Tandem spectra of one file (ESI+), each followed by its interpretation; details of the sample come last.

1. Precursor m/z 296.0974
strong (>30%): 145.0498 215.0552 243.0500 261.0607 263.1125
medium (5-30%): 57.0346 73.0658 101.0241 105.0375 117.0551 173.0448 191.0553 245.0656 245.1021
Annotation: C10H18NO9+; most likely C10H14O9 as [M+NH4]+. No structure assigned. RT = 111 s.
Peak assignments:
- 57.0346: C3H5O+
- 73.0658: C4H9O+
- 101.0241: C4H5O3+
- 117.0551: C5H9O3+
- 145.0498: C6H9O4+
- 173.0448: C7H9O5+
- 191.0553: C7H11O6+
- 215.0552: C9H11O6+ (CH7NO3 lost)
- 243.0500: C10H11O7+ (2 H2O + NH3 lost)
- 261.0607: C10H13O8+ (H2O + NH3 lost)

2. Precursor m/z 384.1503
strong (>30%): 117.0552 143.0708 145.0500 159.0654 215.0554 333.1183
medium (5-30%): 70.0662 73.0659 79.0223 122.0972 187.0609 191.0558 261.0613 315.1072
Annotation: The ion is C14H26NO11+. RT = 124 s.
Peak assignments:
- 73.0659: C4H9O+
- 117.0552: C5H9O3+
- 145.0500: C6H9O4+
- 159.0654: C7H11O4+
- 187.0609: C8H11O5+
- 191.0558: C7H11O6+

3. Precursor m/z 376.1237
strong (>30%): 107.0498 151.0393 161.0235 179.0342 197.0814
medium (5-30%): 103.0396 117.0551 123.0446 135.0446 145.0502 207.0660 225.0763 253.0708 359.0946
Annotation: Level 4: C15H22NO10+. RT = 127 s.
Peak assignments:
- 103.0396: C4H7O3+
- 107.0498: C7H7O+
- 117.0551: C5H9O3+
- 123.0446: C7H7O2+
- 135.0446: C8H7O2+
- 145.0502: C6H9O4+
- 151.0393: C8H7O3+
- 161.0235: C9H5O3+
- 179.0342: C9H7O4+
- 197.0814: C10H13O4+
- 207.0660: C11H11O4+
- 225.0763: C11H13O5+
- 253.0708: C12H13O6+

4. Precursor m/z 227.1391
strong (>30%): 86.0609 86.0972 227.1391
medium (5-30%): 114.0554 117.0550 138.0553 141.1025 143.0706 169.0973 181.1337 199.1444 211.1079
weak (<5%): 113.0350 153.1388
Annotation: The ion is C11H19N2O3+. Likely class: Carboxylic acids and derivatives. RT = 143 s.
Peak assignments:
- 86.0609: C4H8NO+
- 86.0972: C5H12N+
- 113.0350: C4H5N2O2+
- 114.0554: C5H8NO2+
- 117.0550: C5H9O3+
- 138.0553: C7H8NO2+ (C4H11NO lost)
- 141.1025: C7H13N2O+ (C4H6O2 lost)
- 153.1388: C9H17N2+ (C2H2O3 lost)
- 169.0973: C8H13N2O2+ (C3H6O lost)
- 181.1337: C10H17N2O+ (CH2O2 lost)
- 199.1444: C10H19N2O2+ (CO lost)
- 211.1079: C10H15N2O3+ (CH4 lost)
- 227.1391: C11H19N2O3+ (precursor)

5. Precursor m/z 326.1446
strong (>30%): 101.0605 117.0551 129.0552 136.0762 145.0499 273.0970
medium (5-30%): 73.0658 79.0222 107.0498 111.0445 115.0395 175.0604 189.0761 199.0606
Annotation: The ion is C12H24NO9+. RT = 139 s.
Peak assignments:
- 73.0658: C4H9O+
- 101.0605: C5H9O2+
- 107.0498: C7H7O+
- 111.0445: C6H7O2+
- 115.0395: C5H7O3+
- 117.0551: C5H9O3+
- 129.0552: C6H9O3+
- 145.0499: C6H9O4+
- 175.0604: C7H11O5+
- 189.0761: C8H13O5+
- 199.0606: C9H11O5+
- 273.0970: C12H17O7+ (2 H2O + NH3 lost)

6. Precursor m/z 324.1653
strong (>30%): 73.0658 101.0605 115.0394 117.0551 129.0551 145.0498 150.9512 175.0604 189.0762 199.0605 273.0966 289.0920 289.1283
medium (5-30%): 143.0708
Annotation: C13H26NO8+; most likely C13H22O8 as [M+NH4]+. No structure assigned. RT = 144 s.
Peak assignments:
- 73.0658: C4H9O+
- 101.0605: C5H9O2+
- 115.0394: C5H7O3+
- 117.0551: C5H9O3+
- 129.0551: C6H9O3+
- 145.0498: C6H9O4+
- 175.0604: C7H11O5+
- 189.0762: C8H13O5+
- 289.1283: C13H21O7+ (H2O + NH3 lost)

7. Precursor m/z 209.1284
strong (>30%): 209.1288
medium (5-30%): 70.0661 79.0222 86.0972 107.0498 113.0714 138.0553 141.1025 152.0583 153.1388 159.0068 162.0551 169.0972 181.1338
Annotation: The ion is C11H17N2O2+. Another ion of the same compound would help confirm this. RT = 145 s.
Peak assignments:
- 70.0661: C4H8N+
- 86.0972: C5H12N+
- 107.0498: C7H7O+
- 113.0714: C5H9N2O+ (C6H8O lost)
- 138.0553: C7H8NO2+ (C4H9N lost)
- 141.1025: C7H13N2O+ (C4H4O lost)
- 152.0583: C7H8N2O2+•
- 153.1388: C9H17N2+ (C2O2 lost)
- 169.0972: C8H13N2O2+ (C3H4 lost)
- 181.1338: C10H17N2O+ (CO lost)
- 209.1288: C11H17N2O2+ (precursor)

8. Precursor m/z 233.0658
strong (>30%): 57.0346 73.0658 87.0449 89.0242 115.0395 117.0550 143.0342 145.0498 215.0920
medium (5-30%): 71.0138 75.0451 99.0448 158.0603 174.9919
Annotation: Ion C9H13O7+; neutral C9H12O7, RDBE 4; structure open. RT = 143 s.
Peak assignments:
- 57.0346: C3H5O+
- 71.0138: C3H3O2+
- 73.0658: C4H9O+
- 75.0451: C3H7O2+
- 87.0449: C4H7O2+
- 89.0242: C3H5O3+
- 99.0448: C5H7O2+
- 115.0395: C5H7O3+
- 117.0550: C5H9O3+
- 143.0342: C6H7O4+ (C3H6O3 lost)
- 145.0498: C6H9O4+ (C3H4O3 lost)

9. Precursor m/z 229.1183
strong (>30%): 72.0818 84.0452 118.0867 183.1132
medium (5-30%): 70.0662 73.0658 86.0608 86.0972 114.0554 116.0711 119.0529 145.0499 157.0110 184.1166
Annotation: C10H17N2O4+; most likely C10H16N2O4 as [M+H]+. No structure assigned. RT = 123 s.
Chance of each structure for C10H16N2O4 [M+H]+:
- Pyroglutamylvaline, CC(C)C(NC(=O)C1CCC(=O)N1)C(=O)O (0.14)
- something else (0.86)
Peak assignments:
- 70.0662: C4H8N+
- 72.0818: C4H10N+
- 73.0658: C4H9O+
- 84.0452: C4H6NO+
- 86.0608: C4H8NO+
- 86.0972: C5H12N+
- 114.0554: C5H8NO2+
- 116.0711: C5H10NO2+
- 118.0867: C5H12NO2+
- 145.0499: C6H9O4+ (C4H8N2 lost)
- 183.1132: C9H15N2O2+ (CH2O2 lost)

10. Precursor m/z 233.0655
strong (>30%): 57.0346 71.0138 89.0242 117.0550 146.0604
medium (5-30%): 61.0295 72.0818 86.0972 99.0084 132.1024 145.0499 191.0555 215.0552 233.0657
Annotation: Formula only (level 4): C9H12O7, [M+H]+. RT = 117 s.
Peak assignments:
- 57.0346: C3H5O+
- 61.0295: C2H5O2+
- 71.0138: C3H3O2+
- 89.0242: C3H5O3+
- 99.0084: C4H3O3+
- 117.0550: C5H9O3+
- 145.0499: C6H9O4+ (C3H4O3 lost)
- 191.0555: C7H11O6+ (C2H2O lost)
- 215.0552: C9H11O6+ (H2O lost)
- 233.0657: C9H13O7+ (precursor)

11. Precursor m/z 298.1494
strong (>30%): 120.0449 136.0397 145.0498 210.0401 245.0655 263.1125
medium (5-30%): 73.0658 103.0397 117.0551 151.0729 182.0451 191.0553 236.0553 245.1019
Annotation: The ion is C11H24NO8+. RT = 117 s.
Peak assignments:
- 73.0658: C4H9O+
- 103.0397: C4H7O3+
- 117.0551: C5H9O3+
- 145.0498: C6H9O4+
- 182.0451: C8H8NO4+
- 245.1019: C11H17O6+ (2 H2O + NH3 lost)
- 263.1125: C11H19O7+ (H2O + NH3 lost)

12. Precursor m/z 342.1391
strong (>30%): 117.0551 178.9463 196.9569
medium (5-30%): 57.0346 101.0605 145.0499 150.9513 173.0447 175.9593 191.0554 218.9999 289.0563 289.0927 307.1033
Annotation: C12H24NO10+; most likely C12H20O10 as [M+NH4]+. No structure assigned. RT = 99 s.
Peak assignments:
- 57.0346: C3H5O+
- 101.0605: C5H9O2+
- 117.0551: C5H9O3+
- 145.0499: C6H9O4+
- 173.0447: C7H9O5+
- 175.9593: C4O8+•
- 191.0554: C7H11O6+
- 289.0927: C12H17O8+ (2 H2O + NH3 lost)
- 307.1033: C12H19O9+ (H2O + NH3 lost)

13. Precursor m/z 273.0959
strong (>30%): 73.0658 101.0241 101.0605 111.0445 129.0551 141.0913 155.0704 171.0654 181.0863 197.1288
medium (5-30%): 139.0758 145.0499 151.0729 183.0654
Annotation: Best ion formula, uncertain: C12H17O7+. Another ion of the same compound would help confirm this. RT = 146 s.
Peak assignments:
- 73.0658: C4H9O+
- 101.0241: C4H5O3+
- 101.0605: C5H9O2+
- 111.0445: C6H7O2+
- 129.0551: C6H9O3+
- 139.0758: C8H11O2+
- 141.0913: C8H13O2+
- 145.0499: C6H9O4+
- 155.0704: C8H11O3+
- 171.0654: C8H11O4+
- 181.0863: C10H13O3+ (C2H4O4 lost)
- 183.0654: C9H11O4+ (C3H6O3 lost)

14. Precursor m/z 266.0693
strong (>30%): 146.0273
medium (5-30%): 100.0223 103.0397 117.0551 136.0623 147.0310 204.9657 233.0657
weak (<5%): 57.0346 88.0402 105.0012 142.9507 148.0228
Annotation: C9H16NO6S+; most likely C9H15NO6S as [M+H]+. No structure assigned. Likely class: Carboxylic acids and derivatives. RT = 112 s.
Peak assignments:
- 88.0402: C3H6NO2+
- 100.0223: C4H6NS+
- 103.0397: C4H7O3+
- 117.0551: C5H9O3+
- 146.0273: C5H8NO2S+

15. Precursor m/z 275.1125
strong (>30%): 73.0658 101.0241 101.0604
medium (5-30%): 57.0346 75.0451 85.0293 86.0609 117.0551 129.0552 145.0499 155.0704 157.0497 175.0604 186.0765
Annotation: The ion is C12H19O7+. RT = 127 s.
Peak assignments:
- 57.0346: C3H5O+
- 73.0658: C4H9O+
- 75.0451: C3H7O2+
- 85.0293: C4H5O2+
- 101.0241: C4H5O3+
- 101.0604: C5H9O2+
- 117.0551: C5H9O3+
- 129.0552: C6H9O3+
- 145.0499: C6H9O4+
- 155.0704: C8H11O3+
- 157.0497: C7H9O4+
- 175.0604: C7H11O5+

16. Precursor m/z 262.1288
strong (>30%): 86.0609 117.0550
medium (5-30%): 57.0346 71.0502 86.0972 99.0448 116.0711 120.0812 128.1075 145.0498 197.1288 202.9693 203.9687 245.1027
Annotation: Best ion formula, uncertain: C11H20NO6+. RT = 124 s.
Peak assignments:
- 57.0346: C3H5O+
- 71.0502: C4H7O+
- 99.0448: C5H7O2+
- 117.0550: C5H9O3+
- 145.0498: C6H9O4+
- 245.1027: C11H17O6+ (NH3 lost)

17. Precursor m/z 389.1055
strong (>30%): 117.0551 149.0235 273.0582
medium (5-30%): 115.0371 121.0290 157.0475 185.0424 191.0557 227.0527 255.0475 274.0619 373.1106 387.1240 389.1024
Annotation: C14H22NaO11+; most likely C14H22O11 as [M+Na]+. No structure assigned. RT = 134 s.
Peak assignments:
- 115.0371: C3H8NaO3+
- 117.0551: C5H9O3+
- 121.0290: C7H5O2+
- 149.0235: C8H5O3+
- 157.0475: C5H10NaO4+
- 185.0424: C6H10NaO5+
- 191.0557: C7H11O6+
- 227.0527: C8H12NaO6+
- 255.0475: C9H12NaO7+
- 273.0582: C9H14NaO8+
- 389.1024: C14H22NaO11+ (precursor)

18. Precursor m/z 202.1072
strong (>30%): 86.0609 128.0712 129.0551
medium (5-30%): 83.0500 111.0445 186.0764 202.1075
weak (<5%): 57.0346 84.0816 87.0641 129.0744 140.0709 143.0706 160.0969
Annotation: The ion is C9H16NO4+. Likely class: Carboxylic acids and derivatives. RT = 104 s.
Peak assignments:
- 83.0500: C5H7O+
- 84.0816: C5H10N+
- 86.0609: C4H8NO+
- 111.0445: C6H7O2+ (C3H9NO2 lost)
- 128.0712: C6H10NO2+ (C3H6O2 lost)
- 129.0551: C6H9O3+ (C3H7NO lost)
- 140.0709: C7H10NO2+ (C2H6O2 lost)
- 160.0969: C7H14NO3+ (C2H2O lost)
- 186.0764: C8H12NO4+ (CH4 lost)
- 202.1075: C9H16NO4+ (precursor)

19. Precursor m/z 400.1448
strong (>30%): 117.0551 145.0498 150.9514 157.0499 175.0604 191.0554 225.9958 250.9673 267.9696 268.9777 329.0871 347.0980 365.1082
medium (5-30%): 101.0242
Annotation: The ion is C14H26NO12+. RT = 100 s.
Peak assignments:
- 101.0242: C4H5O3+
- 117.0551: C5H9O3+
- 145.0498: C6H9O4+
- 157.0499: C7H9O4+
- 175.0604: C7H11O5+
- 191.0554: C7H11O6+
- 329.0871: C14H17O9+ (H9NO3 lost)
- 347.0980: C14H19O10+ (2 H2O + NH3 lost)
- 365.1082: C14H21O11+ (H2O + NH3 lost)

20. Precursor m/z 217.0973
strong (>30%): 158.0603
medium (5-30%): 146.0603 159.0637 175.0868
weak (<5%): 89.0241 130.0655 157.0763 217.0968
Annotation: The ion is C12H13N2O2+. RT = 119 s.
Chance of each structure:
- Bacilsubteramide A, CC(=O)NCCC1(O)C(=O)Nc2ccccc21 as [M+H-H2O]+ (0.17)
- CC(=O)NCC=C1C(=O)Nc2ccccc21 as [M+H]+ (in silico) (0.03)
- something else (0.80)
Peak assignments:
- 130.0655: C9H8N+ (C3H5NO2 lost)
- 146.0603: C9H8NO+ (C3H5NO lost)
- 158.0603: C10H8NO+ (C2H5NO lost)
- 175.0868: C10H11N2O+ (C2H2O lost)
- 217.0968: C12H13N2O2+ (precursor)

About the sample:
Organism: Fusarium fujikuroi
MS platform: Q Exactive
Sample metadata: medium: high-nitrogen ICI medium (60 mM NH4NO3); material: culture extract; treatment: unconditioned medium control
Data set: Fusarium
Tags: Co-Culture 10% ICI 100% ICI
Accession: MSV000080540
